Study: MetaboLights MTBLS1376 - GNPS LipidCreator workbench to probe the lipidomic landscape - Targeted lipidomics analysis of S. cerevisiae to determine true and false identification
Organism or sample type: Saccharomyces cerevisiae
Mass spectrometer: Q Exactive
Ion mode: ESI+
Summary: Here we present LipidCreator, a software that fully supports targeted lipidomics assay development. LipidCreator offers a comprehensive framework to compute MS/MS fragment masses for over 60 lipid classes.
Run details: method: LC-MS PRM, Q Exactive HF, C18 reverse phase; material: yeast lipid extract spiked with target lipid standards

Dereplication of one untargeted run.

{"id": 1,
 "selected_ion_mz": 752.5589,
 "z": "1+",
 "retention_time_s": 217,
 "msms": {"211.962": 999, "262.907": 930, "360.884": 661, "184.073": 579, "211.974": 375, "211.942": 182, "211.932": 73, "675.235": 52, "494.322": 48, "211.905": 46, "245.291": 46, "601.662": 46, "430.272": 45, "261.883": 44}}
Fragments: 430.272 C22H41NO5P+, 184.073 C5H15NO4P+. Level 4: C43H79NO7P+.

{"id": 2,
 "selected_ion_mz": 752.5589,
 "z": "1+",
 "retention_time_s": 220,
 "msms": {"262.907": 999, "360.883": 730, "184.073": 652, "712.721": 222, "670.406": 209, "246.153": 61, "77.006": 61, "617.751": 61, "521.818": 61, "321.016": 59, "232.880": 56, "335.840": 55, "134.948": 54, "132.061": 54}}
Peaks explained: 184.073 C5H15NO4P+, 134.948 C2O5P+. Precursor ion composition C43H79NO7P+; no structure assigned.

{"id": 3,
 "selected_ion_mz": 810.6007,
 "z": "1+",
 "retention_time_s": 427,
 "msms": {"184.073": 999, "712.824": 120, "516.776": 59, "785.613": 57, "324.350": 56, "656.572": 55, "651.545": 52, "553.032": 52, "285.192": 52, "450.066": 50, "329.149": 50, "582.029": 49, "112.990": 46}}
PC 38:4, C46H84NO8P, [M+H]+; phosphatidylcholine by its class-specific fragments. Sum composition; the individual chains are not resolved.

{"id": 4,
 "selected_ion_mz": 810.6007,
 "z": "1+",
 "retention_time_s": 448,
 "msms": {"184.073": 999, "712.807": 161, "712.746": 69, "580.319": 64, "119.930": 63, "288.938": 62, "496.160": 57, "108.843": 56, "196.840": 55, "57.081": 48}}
PC 38:4, C46H84NO8P, [M+H]+; phosphatidylcholine by its class-specific fragments.

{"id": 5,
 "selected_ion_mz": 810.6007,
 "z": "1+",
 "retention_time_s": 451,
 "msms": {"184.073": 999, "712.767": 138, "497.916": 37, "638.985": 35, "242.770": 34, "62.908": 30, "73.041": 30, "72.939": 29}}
phosphatidylcholine; PC 38:4; C46H84NO8P; [M+H]+.

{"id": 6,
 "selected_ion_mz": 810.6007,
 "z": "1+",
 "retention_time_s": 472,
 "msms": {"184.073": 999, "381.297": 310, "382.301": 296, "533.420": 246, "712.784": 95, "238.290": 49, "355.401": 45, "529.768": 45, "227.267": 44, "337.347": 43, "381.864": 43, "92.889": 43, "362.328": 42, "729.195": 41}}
Fragment formulas: 533.420 C33H57O5+, 184.073 C5H15NO4P+. phosphatidylcholine; PC 38:4; C46H84NO8P; [M+H]+.

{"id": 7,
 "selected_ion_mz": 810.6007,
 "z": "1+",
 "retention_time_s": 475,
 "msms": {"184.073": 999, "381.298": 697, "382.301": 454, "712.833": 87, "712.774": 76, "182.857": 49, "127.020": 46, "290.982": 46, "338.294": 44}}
PC 38:4, C46H84NO8P, [M+H]+; phosphatidylcholine by its class-specific fragments.

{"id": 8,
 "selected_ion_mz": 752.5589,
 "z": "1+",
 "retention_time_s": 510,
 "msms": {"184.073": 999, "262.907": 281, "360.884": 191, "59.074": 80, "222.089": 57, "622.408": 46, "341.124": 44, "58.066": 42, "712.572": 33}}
Ion formula probably C43H79NO7P+. Estimated probability 0.79.
